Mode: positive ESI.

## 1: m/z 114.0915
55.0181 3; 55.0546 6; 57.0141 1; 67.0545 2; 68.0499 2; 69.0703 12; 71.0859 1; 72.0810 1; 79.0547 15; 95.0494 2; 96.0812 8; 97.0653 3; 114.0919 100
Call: The ion is C6H12NO+. Observed at 324 s. Collision energy 35.
Peak assignments: m/z 55.0181 C3H3O+ (loss of C3H9N) | m/z 55.0546 C4H7+ (loss of C2H5NO) | m/z 67.0545 C5H7+ (loss of CH5NO) | m/z 68.0499 C4H6N+ (loss of C2H6O) | m/z 69.0703 C5H9+ (loss of CH3NO) | m/z 71.0859 C5H11+ (loss of HNCO) | m/z 72.0810 C4H10N+ (loss of C2H2O) | m/z 79.0547 C6H7+ (loss of H2O + NH3) | m/z 96.0812 C6H10N+ (loss of H2O) | m/z 97.0653 C6H9O+ (loss of NH3) | m/z 114.0919 C6H12NO+ precursor

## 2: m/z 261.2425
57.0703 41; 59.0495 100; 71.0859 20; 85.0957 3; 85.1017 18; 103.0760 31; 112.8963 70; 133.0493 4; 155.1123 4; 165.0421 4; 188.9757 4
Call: C15H33O3+; most likely C15H32O3 as [M+H]+. No structure assigned. Observed at 324 s. Collision energy 35.
Structure candidates for C15H32O3 [M+H]+, most likely first: 1-[2-(2-methoxyethoxy)ethoxy]decane, CCCCCCCCCCOCCOCCOC 45% | other 55%
Peak assignments: m/z 57.0703 C4H9+ | m/z 59.0495 C3H7O+ | m/z 71.0859 C5H11+ | m/z 85.1017 C6H13+ | m/z 103.0760 C5H11O2+

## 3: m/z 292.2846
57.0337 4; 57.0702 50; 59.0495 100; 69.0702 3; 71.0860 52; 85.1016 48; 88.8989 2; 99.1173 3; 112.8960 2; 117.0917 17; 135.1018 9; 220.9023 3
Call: C16H38NO3+; most likely C16H34O3 as [M+NH4]+. No structure assigned. Observed at 325 s. Collision energy 35.
Peak assignments: m/z 57.0337 C3H5O+ | m/z 57.0702 C4H9+ | m/z 59.0495 C3H7O+ | m/z 71.0860 C5H11+ | m/z 85.1016 C6H13+ | m/z 117.0917 C6H13O2+ | m/z 135.1018 C6H15O3+

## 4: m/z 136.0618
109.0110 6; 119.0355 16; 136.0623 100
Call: The ion is C5H6N5+. Observed at 326 s. Collision energy 35.
Peak assignments: m/z 119.0355 C5H3N4+ (loss of NH3) | m/z 136.0623 C5H6N5+ precursor

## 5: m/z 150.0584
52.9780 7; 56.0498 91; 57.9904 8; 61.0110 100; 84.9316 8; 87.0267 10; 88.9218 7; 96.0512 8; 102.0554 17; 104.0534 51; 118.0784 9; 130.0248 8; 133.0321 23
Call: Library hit: Methionine; C5H11NO2S; [M+H]+; C(=O)(O)C(N)CCSC. Observed at 326 s. Collision energy 35.
Peak assignments: m/z 56.0498 C3H6N+ (loss of C2H6O2S) | m/z 61.0110 C2H5S+ (loss of C3H7NO2) | m/z 87.0267 C4H7S+ (loss of CH5NO2) | m/z 102.0554 C4H8NO2+ (loss of CH4S) | m/z 104.0534 C4H10NS+ (loss of CH2O2) | m/z 133.0321 C5H9O2S+ (loss of NH3)

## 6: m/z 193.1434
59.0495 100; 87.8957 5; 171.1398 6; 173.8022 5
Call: The ion is C9H21O4+. Observed at 326 s. Collision energy 35.
Peak assignments: m/z 59.0495 C3H7O+

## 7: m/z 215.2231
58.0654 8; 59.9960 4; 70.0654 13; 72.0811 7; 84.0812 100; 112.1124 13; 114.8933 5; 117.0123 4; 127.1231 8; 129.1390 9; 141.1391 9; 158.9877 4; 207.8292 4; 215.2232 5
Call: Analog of N1-acetylspermine (CC(=O)NCCCNCCCCNCCCN); mass difference -30.0106, -CH2O. That gives C11H26N4 ([M+H]+). The scaffold is a hypothesis. Observed at 326 s. Collision energy 35.
Peak assignments: m/z 58.0654 C3H8N+ | m/z 70.0654 C4H8N+ | m/z 72.0811 C4H10N+ | m/z 84.0812 C5H10N+ | m/z 112.1124 C7H14N+ | m/z 129.1390 C7H17N2+ (loss of C4H10N2) | m/z 141.1391 C8H17N2+ (loss of C3H10N2) | m/z 215.2232 C11H27N4+ precursor

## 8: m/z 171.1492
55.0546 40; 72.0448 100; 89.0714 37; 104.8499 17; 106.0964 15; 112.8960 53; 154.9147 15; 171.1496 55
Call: C9H19N2O+; most likely C9H18N2O as [M+H]+. No structure assigned. Observed at 326 s. Collision energy 35.
Structure candidates for C9H18N2O [M+H]+, most likely first: 3-Cyclohexyl-1,1-dimethylurea, CN(C)C(=O)NC1CCCCC1 19% | other 81%
Peak assignments: m/z 55.0546 C4H7+ | m/z 72.0448 C3H6NO+ (loss of C6H13N) | m/z 89.0714 C3H9N2O+ (loss of C6H10) | m/z 171.1496 C9H19N2O+ precursor

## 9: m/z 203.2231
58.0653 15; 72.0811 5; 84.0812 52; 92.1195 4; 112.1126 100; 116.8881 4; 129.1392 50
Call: Spermine, C10H26N4, [M+H]+, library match (level 2). SMILES NCCCNCCCCNCCCN. Observed at 327 s. Collision energy 35.
Peak assignments: m/z 58.0653 C3H8N+ | m/z 72.0811 C4H10N+ | m/z 84.0812 C5H10N+ | m/z 129.1392 C7H17N2+ (*CCCCNCCCN)

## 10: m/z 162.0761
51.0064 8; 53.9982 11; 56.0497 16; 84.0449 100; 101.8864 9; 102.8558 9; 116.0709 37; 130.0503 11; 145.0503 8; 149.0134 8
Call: [M+H]+ of C6H11NO4. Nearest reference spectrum Glutamic acid gamma methyl ester, COC(=O)CCC(N)C(=O)O; the fit is partial, so an isomer is as likely. Observed at 327 s. Collision energy 35.
Peak assignments: m/z 56.0497 C3H6N+ | m/z 84.0449 C4H6NO+ (loss of C2H6O3) | m/z 116.0709 C5H10NO2+ (loss of CH2O2) | m/z 130.0503 C5H8NO3+ (loss of CH4O) | m/z 145.0503 C6H9O4+ (loss of NH3)

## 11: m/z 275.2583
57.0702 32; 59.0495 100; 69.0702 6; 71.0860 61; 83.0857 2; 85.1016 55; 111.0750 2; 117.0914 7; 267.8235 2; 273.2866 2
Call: C16H35O3+; most likely C16H34O3 as [M+H]+. No structure assigned. Observed at 329 s. Collision energy 35.
Structure candidates for C16H34O3 [M+H]+, most likely first: 1-(1-decoxypropan-2-yloxy)propan-2-ol, CCCCCCCCCCOCC(C)OCC(C)O 11% | CC(C)CCCC(C)CCOCC(C)OCC(C)O (in silico) 8% | other 81%
Peak assignments: m/z 57.0702 C4H9+ | m/z 59.0495 C3H7O+ | m/z 69.0702 C5H9+ | m/z 71.0860 C5H11+ | m/z 85.1016 C6H13+ | m/z 117.0914 C6H13O2+

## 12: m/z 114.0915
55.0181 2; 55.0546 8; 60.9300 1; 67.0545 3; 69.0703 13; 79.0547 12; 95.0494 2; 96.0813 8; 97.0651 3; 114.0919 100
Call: The ion is C6H12NO+. Observed at 329 s. Collision energy 35.
Peak assignments: m/z 55.0181 C3H3O+ (loss of C3H9N) | m/z 55.0546 C4H7+ (loss of C2H5NO) | m/z 67.0545 C5H7+ (loss of CH5NO) | m/z 69.0703 C5H9+ (loss of CH3NO) | m/z 79.0547 C6H7+ (loss of H2O + NH3) | m/z 96.0813 C6H10N+ (loss of H2O) | m/z 97.0651 C6H9O+ (loss of NH3) | m/z 114.0919 C6H12NO+ precursor

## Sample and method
Organism: Vibrio cholerae
MS platform: Thermo Fusion Orbitrap
Strain: N16961 background
Method: hilic pos
Material: bacterial cells
This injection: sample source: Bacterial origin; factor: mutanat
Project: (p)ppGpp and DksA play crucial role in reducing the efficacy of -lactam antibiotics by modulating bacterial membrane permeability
